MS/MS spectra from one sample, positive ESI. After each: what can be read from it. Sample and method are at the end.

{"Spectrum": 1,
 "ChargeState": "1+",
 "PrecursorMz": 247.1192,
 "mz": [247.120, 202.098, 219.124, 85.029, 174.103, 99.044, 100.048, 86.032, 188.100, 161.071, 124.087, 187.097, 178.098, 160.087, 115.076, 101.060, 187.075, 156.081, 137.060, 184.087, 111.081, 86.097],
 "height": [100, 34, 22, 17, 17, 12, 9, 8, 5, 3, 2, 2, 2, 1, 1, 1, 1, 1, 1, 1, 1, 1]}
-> Precursor ion composition C12H15N4O2+; no structure assigned. It comes off at 177 s.
Peak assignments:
- 247.120 C12H15N4O2+ precursor
- 219.124 C11H15N4O+ (CO lost)
- 202.098 C11H12N3O+ (CH3NO lost)
- 187.097 C10H11N4+ (C2H4O2 lost)
- 178.098 C9H12N3O+ (C3H3NO lost)
- 174.103 C10H12N3+ (C2H3NO2 lost)
- 161.071 C9H9N2O+ (C3H6N2O lost)
- 160.087 C9H10N3+ (C3H5NO2 lost)
- 124.087 C6H10N3+ (C6H5NO2 lost)
- 99.044 C5H7O2+ (C7H8N4 lost)
- 85.029 C4H5O2+ (C8H10N4 lost)

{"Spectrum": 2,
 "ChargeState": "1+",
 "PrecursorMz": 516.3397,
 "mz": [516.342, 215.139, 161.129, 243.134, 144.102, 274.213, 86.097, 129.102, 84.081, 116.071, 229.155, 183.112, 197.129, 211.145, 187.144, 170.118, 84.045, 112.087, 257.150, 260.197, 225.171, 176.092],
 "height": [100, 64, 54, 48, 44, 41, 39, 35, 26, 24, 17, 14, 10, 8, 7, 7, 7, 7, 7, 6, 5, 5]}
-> Ion C24H46N5O7+, likely [M+H]+ of C24H45N5O7; structure open. It comes off at 177 s.
Peak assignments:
- 516.342 C24H46N5O7+ precursor
- 274.213 C13H28N3O3+
- 260.197 C12H26N3O3+
- 257.150 C12H21N2O4+
- 243.134 C11H19N2O4+
- 229.155 C11H21N2O3+
- 225.171 C11H21N4O+
- 215.139 C10H19N2O3+
- 211.145 C11H19N2O2+
- 197.129 C10H17N2O2+
- 187.144 C9H19N2O2+
- 176.092 C7H14NO4+
- 170.118 C9H16NO2+
- 161.129 C7H17N2O2+
- 144.102 C7H14NO2+
- 129.102 C6H13N2O+
- 116.071 C5H10NO2+
- 112.087 C5H10N3+
- 86.097 C5H12N+
- 84.081 C5H10N+
- 84.045 C4H6NO+

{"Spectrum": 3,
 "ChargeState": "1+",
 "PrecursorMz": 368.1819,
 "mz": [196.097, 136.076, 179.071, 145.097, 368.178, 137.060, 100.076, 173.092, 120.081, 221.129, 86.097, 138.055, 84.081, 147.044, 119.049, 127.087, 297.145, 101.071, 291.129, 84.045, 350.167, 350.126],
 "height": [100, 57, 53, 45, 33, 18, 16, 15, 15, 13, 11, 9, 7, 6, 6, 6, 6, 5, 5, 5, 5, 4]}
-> Ion C17H26N3O6+, likely [M+H]+ of C17H25N3O6; structure open. It comes off at 179 s.
Peak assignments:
- 368.178 C17H26N3O6+ precursor
- 297.145 C14H21N2O5+ (C3H5NO lost)
- 221.129 C12H17N2O2+ (C5H9NO4 lost)
- 196.097 C10H14NO3+ (C7H12N2O3 lost)
- 179.071 C10H11O3+ (C7H15N3O3 lost)
- 173.092 C7H13N2O3+ (C10H13NO3 lost)
- 147.044 C9H7O2+
- 145.097 C6H13N2O2+
- 138.055 C7H8NO2+
- 137.060 C8H9O2+
- 136.076 C8H10NO+
- 127.087 C6H11N2O+
- 120.081 C8H10N+
- 119.049 C8H7O+
- 101.071 C4H9N2O+
- 100.076 C5H10NO+
- 86.097 C5H12N+
- 84.081 C5H10N+
- 84.045 C4H6NO+

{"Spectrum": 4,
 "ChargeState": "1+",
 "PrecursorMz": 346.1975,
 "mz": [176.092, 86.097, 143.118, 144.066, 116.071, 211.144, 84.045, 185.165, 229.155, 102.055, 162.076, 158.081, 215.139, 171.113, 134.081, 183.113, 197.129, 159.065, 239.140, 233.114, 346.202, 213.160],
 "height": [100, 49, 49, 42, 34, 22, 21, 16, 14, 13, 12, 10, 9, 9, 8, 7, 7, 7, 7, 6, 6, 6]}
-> Ion C15H28N3O6+, likely [M+H]+ of C15H27N3O6; structure open. It comes off at 180 s.
Peak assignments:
- 239.140 C12H19N2O3+ (C3H9NO3 lost)
- 233.114 C9H17N2O5+ (C6H11NO lost)
- 229.155 C11H21N2O3+ (C4H7NO3 lost)
- 215.139 C10H19N2O3+ (C5H9NO3 lost)
- 213.160 C11H21N2O2+ (C4H7NO4 lost)
- 211.144 C11H19N2O2+ (C4H9NO4 lost)
- 197.129 C10H17N2O2+ (C5H11NO4 lost)
- 185.165 C10H21N2O+ (C5H7NO5 lost)
- 183.113 C9H15N2O2+ (C6H13NO4 lost)
- 176.092 C7H14NO4+ (C8H14N2O2 lost)
- 171.113 C8H15N2O2+ (C7H13NO4 lost)
- 162.076 C6H12NO4+ (C9H16N2O2 lost)
- 159.065 C7H11O4+ (C8H17N3O2 lost)
- 158.081 C7H12NO3+ (C8H16N2O3 lost)
- 144.066 C6H10NO3+
- 143.118 C7H15N2O+
- 134.081 C5H12NO3+
- 116.071 C5H10NO2+
- 102.055 C4H8NO2+
- 86.097 C5H12N+
- 84.045 C4H6NO+

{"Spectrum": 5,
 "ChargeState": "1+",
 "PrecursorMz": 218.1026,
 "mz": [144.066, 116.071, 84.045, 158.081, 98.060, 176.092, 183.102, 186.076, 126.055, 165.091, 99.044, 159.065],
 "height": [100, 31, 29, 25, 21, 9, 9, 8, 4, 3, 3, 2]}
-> Ion C9H16NO5+, likely [M+H]+ of C9H15NO5; structure open. It comes off at 181 s.
Possible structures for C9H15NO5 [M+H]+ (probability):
- dimethyl (2S)-2-acetamidopentanedioate, COC(=O)CCC(NC(C)=O)C(=O)OC (45%)
- 2-(butanoylamino)pentanedioic acid, CCCC(=O)NC(CCC(=O)O)C(=O)O (16%)
- something else (39%)
Peak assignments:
- 186.076 C8H12NO4+ (CH4O lost)
- 176.092 C7H14NO4+ (C2H2O lost)
- 158.081 C7H12NO3+ (C2H4O2 lost)
- 144.066 C6H10NO3+ (C3H6O2 lost)
- 116.071 C5H10NO2+ (C4H6O3 lost)
- 98.060 C5H8NO+ (C4H8O4 lost)
- 84.045 C4H6NO+ (C5H10O4 lost)

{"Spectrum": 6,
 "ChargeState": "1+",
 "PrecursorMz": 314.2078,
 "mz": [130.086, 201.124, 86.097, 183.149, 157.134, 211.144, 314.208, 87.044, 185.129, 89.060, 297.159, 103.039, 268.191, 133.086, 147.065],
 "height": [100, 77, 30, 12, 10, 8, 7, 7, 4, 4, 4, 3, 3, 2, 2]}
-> Ion C15H28N3O4+, likely [M+H]+ of C15H27N3O4; structure open. It comes off at 182 s.
Peak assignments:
- 314.208 C15H28N3O4+ precursor
- 211.144 C11H19N2O2+ (C4H9NO2 lost)
- 201.124 C9H17N2O3+ (C6H11NO lost)
- 183.149 C10H19N2O+ (C5H9NO3 lost)
- 157.134 C8H17N2O+ (C7H11NO3 lost)
- 130.086 C6H12NO2+ (C9H16N2O2 lost)
- 87.044 C4H7O2+
- 86.097 C5H12N+

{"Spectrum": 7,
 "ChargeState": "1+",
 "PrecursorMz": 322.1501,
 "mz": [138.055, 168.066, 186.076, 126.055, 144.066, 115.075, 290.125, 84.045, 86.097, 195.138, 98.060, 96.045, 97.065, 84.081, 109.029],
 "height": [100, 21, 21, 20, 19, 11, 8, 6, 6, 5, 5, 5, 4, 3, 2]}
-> Ion C13H24NO8+, likely [M+H]+ of C13H23NO8; structure open. It comes off at 182 s.
Possible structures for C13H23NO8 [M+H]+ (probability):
- COC(=O)C(C)OC1C(O)C(CO)OC(OC)C1NC(C)=O (30%)
- CC(=O)NC1C(OCCCCC(=O)O)OC(CO)C(O)C1O (3%)
- something else (67%)
Peak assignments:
- 290.125 C12H20NO7+ (CH4O lost)
- 195.138 C12H19O2+ (CH5NO6 lost)
- 186.076 C8H12NO4+ (C5H12O4 lost)
- 168.066 C8H10NO3+ (C5H14O5 lost)
- 144.066 C6H10NO3+ (C7H14O5 lost)
- 138.055 C7H8NO2+ (C6H16O6 lost)
- 126.055 C6H8NO2+ (C7H16O6 lost)
- 115.075 C6H11O2+
- 98.060 C5H8NO+
- 96.045 C5H6NO+
- 86.097 C5H12N+
- 84.045 C4H6NO+

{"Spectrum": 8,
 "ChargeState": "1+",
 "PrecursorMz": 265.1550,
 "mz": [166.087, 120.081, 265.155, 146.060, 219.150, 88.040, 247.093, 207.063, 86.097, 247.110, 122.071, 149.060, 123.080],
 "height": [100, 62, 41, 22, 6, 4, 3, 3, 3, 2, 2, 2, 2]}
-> Ion C14H21N2O3+, likely [M+H]+ of C14H20N2O3; structure open. It comes off at 183 s.
Possible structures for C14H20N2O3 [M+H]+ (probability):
- Valylphenylalanine, CC(C)C(N)C(=O)NC(Cc1ccccc1)C(=O)O (30%)
- something else (70%)
Peak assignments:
- 265.155 C14H21N2O3+ precursor
- 219.150 C13H19N2O+ (CH2O2 lost)
- 166.087 C9H12NO2+ (C5H9NO lost)
- 146.060 C9H8NO+ (C5H13NO2 lost)
- 120.081 C8H10N+ (C6H11NO3 lost)
- 88.040 C3H6NO2+ (C11H15NO lost)

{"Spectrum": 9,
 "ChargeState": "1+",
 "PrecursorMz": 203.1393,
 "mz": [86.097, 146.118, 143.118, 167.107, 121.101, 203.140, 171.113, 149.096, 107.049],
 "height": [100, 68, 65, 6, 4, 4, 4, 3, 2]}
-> Ion formula C9H19N2O3+; adduct and structure open. It comes off at 184 s.
Peak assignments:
- 203.140 C9H19N2O3+ precursor
- 146.118 C7H16NO2+ (C2H3NO lost)
- 143.118 C7H15N2O+ (C2H4O2 lost)
- 86.097 C5H12N+ (C4H7NO3 lost)

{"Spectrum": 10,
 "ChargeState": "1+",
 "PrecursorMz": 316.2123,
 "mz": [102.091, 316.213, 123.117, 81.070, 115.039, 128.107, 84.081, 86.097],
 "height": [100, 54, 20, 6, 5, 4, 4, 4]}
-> Ion C16H30NO5+, likely [M+H]+ of C16H29NO5; structure open. It comes off at 184 s.
Possible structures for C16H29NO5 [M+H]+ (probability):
- COC(=O)CCC(=O)OCCN1C(C)(C)CC(O)CC1(C)C (11%)
- CC1(C)CC(OC(=O)CCCC(=O)O)CC(C)(C)N1CCO (in silico) (3%)
- COC(=O)CCC(=O)OC1CC(C)(C)N(CCO)C(C)(C)C1 (in silico) (3%)
- something else (83%)
Peak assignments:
- 316.213 C16H30NO5+ precursor
- 128.107 C7H14NO+ (C9H16O4 lost)
- 123.117 C9H15+ (C7H15NO5 lost)
- 115.039 C5H7O3+
- 102.091 C5H12NO+
- 86.097 C5H12N+
- 84.081 C5H10N+
- 81.070 C6H9+

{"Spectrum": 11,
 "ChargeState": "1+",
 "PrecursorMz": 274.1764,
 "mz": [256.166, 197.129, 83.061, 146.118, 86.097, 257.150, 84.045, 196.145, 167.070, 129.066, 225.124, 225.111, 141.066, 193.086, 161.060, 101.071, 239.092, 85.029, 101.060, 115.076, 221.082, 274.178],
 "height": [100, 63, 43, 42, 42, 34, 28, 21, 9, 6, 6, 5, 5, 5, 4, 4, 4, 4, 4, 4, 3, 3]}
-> Ion C12H24N3O4+, likely [M+H]+ of C12H23N3O4; structure open. Likely class: Carboxylic acids and derivatives. It comes off at 185 s.
Possible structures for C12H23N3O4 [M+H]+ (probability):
- COC(=O)C(CC(C)C)NC(=O)C(N)CCC(N)=O (in silico) (18%)
- something else (82%)
Peak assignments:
- 274.178 C12H24N3O4+ precursor
- 257.150 C12H21N2O4+ (NH3 lost)
- 256.166 C12H22N3O3+ (H2O lost)
- 225.124 C11H17N2O3+ (CH7NO lost)
- 197.129 C10H17N2O2+ (C2H7NO2 lost)
- 196.145 C10H18N3O+ (C2H6O3 lost)
- 167.070 C9H11O3+ (C3H13N3O lost)
- 146.118 C7H16NO2+ (C5H8N2O2 lost)
- 141.066 C6H9N2O2+ (C6H15NO2 lost)
- 129.066 C5H9N2O2+ (C7H15NO2 lost)
- 101.071 C4H9N2O+ (C8H15NO3 lost)
- 86.097 C5H12N+ (C7H12N2O4 lost)
- 85.029 C4H5O2+ (C8H19N3O2 lost)
- 84.045 C4H6NO+ (C8H18N2O3 lost)
- 83.061 C4H7N2+ (C8H17NO4 lost)

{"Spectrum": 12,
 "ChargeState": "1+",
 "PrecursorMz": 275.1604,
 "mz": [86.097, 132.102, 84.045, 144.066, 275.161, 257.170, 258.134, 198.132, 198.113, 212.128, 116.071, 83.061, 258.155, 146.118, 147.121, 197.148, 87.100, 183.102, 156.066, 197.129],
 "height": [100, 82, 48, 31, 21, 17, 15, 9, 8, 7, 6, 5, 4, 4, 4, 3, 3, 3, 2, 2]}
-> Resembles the [M+H]+ spectrum of gamma-Glutamylleucine (CC(C)CC(NC(=O)CCC(N)C(=O)O)C(=O)O, m/z 261.1445); the precursor differs by +CH2. 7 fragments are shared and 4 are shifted. Ion C12H23N2O5+, neutral C12H22N2O5. Reads as one more CH2 (methylated form or homolog). The formula is firmer than the structure. It comes off at 187 s.
Peak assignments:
- 275.161 C12H23N2O5+ precursor
- 258.134 C12H20NO5+ (NH3 lost)
- 212.128 C11H18NO3+ (CH5NO2 lost)
- 198.113 C10H16NO3+ (C2H7NO2 lost)
- 183.102 C10H15O3+ (C2H8N2O2 lost)
- 156.066 C7H10NO3+ (C5H13NO2 lost)
- 146.118 C7H16NO2+ (C5H7NO3 lost)
- 144.066 C6H10NO3+ (C6H13NO2 lost)
- 132.102 C6H14NO2+ (C6H9NO3 lost)
- 116.071 C5H10NO2+ (C7H13NO3 lost)
- 86.097 C5H12N+ (C7H11NO5 lost)
- 84.045 C4H6NO+ (C8H17NO4 lost)

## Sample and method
Organism: Pseudo-nitzschia cuspidata
Instrument: Q Exactive
Method: Q Exactive
Treatment: jasmonic acid
Title: 220420 PcuspJA EnvMetabOrbi
MassIVE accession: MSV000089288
